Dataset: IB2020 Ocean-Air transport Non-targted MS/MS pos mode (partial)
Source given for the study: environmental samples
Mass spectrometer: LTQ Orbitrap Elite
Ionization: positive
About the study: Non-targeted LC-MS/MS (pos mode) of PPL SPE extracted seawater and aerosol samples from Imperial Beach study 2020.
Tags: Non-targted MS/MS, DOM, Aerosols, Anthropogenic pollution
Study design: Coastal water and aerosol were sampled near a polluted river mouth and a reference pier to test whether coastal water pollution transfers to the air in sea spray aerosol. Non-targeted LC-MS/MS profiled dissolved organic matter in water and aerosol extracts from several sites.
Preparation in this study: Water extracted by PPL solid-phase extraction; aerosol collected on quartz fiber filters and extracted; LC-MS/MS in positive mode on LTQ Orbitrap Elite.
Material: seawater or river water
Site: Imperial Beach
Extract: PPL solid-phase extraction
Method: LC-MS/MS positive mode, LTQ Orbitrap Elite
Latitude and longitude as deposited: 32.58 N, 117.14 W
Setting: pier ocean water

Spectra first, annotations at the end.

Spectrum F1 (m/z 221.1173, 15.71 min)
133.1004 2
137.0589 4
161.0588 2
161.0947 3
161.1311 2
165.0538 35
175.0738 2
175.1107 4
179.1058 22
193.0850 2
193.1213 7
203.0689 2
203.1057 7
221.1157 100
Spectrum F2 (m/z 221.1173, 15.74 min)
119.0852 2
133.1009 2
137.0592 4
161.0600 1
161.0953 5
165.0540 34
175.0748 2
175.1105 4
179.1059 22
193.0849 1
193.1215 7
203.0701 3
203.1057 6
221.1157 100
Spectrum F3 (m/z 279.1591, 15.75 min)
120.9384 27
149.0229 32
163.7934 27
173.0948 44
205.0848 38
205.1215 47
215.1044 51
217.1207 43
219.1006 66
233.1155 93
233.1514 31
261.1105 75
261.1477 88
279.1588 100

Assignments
F1 (221.1173): Composition C13H17O3+; not identified further.
Peak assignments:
133.1004 = C10H13+
137.0589 = C8H9O2+
161.0588 = C10H9O2+
161.0947 = C11H13O+
165.0538 = C9H9O3+
175.0738 = C11H11O2+
175.1107 = C12H15O+
179.1058 = C11H15O2+
193.0850 = C11H13O3+
193.1213 = C12H17O2+
203.1057 = C13H15O2+
221.1157 = C13H17O3+ precursor
F2 (221.1173): Composition C13H17O3+; not identified further.
Peak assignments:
119.0852 = C9H11+
133.1009 = C10H13+
137.0592 = C8H9O2+
161.0600 = C10H9O2+
161.0953 = C11H13O+
165.0540 = C9H9O3+
175.0748 = C11H11O2+
175.1105 = C12H15O+
179.1059 = C11H15O2+
193.0849 = C11H13O3+
193.1215 = C12H17O2+
203.1057 = C13H15O2+
221.1157 = C13H17O3+ precursor
F3 (279.1591): Composition C16H23O4+; not identified further.
Peak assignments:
149.0229 = C8H5O3+
173.0948 = C12H13O+
205.0848 = C12H13O3+
205.1215 = C13H17O2+
217.1207 = C14H17O2+
219.1006 = C13H15O3+
233.1155 = C14H17O3+
261.1477 = C16H21O3+
279.1588 = C16H23O4+ precursor
Candidates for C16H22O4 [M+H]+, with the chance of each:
Cc1c(CCCO)c(O)c(C)c2c1OC(=O)CC2(C)C: 0.11
3-(2-adamantylidene)-4-ethoxy-4-oxobutanoic acid, CCOC(=O)C(CC(=O)O)=C1C2CC3CC(C2)CC1C3: 0.05
none of these: 0.84
